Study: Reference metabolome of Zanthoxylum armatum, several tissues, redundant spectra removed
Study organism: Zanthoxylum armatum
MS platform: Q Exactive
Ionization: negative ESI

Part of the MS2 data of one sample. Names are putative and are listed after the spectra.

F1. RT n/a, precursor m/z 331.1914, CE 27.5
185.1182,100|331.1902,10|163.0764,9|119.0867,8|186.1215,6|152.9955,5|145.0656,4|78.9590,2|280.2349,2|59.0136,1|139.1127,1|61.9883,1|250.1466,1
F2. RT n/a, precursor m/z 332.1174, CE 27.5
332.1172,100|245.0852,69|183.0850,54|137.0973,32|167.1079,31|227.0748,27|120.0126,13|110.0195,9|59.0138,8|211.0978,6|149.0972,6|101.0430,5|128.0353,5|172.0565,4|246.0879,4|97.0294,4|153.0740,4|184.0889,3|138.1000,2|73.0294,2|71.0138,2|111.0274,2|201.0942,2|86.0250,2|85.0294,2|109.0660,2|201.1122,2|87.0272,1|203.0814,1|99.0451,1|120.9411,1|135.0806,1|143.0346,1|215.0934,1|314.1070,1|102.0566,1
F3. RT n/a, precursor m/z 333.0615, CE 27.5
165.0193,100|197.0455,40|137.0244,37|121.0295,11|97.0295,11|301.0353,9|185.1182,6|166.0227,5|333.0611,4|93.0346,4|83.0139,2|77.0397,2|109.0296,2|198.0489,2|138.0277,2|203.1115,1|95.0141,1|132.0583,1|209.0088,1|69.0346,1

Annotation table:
F1 (331.1914): Likely formula C20H28O4 ([M-H]-, ion C20H27O4-). Estimated probability 0.96.
Annotated peaks: 119.0867 C9H11-; 145.0656 C10H9O-; 163.0764 C10H11O2-; 185.1182 C10H17O3-; 331.1902 C20H27O4- precursor
F2 (332.1174): Likely formula C14H23NO6S ([M-H]-, ion C14H22NO6S-).
Annotated peaks: 59.0138 C2H3O2-; 97.0294 C5H5O2-; 101.0430 C5H9S-; 110.0195 C6H6S-•; 120.0126 C3H6NO2S-; 128.0353 C5H6NO3-; 137.0973 C9H13O-; 149.0972 C10H13O-; 153.0740 C9H13S-; 167.1079 C10H15O2-; 183.0850 C10H15OS-; 211.0978 C11H15O4-; 227.0748 C11H15O3S-; 245.0852 C11H17O4S- (loss of C3H5NO2); 332.1172 C14H22NO6S- precursor
F3 (333.0615): Likely formula C16H14O8 ([M-H]-, ion C16H13O8-). Estimated probability 1.00.
Ranked candidates for C16H14O8 [M-H]-: jaboticabin, COC(=O)Cc1c(O)cc(O)cc1OC(=O)c1ccc(O)c(O)c1 41%; not listed 59%
Annotated peaks: 97.0295 C5H5O2-; 121.0295 C7H5O2-; 137.0244 C7H5O3-; 165.0193 C8H5O4-; 197.0455 C9H9O5-; 301.0353 C15H9O7- (loss of CH4O); 333.0611 C16H13O8- precursor
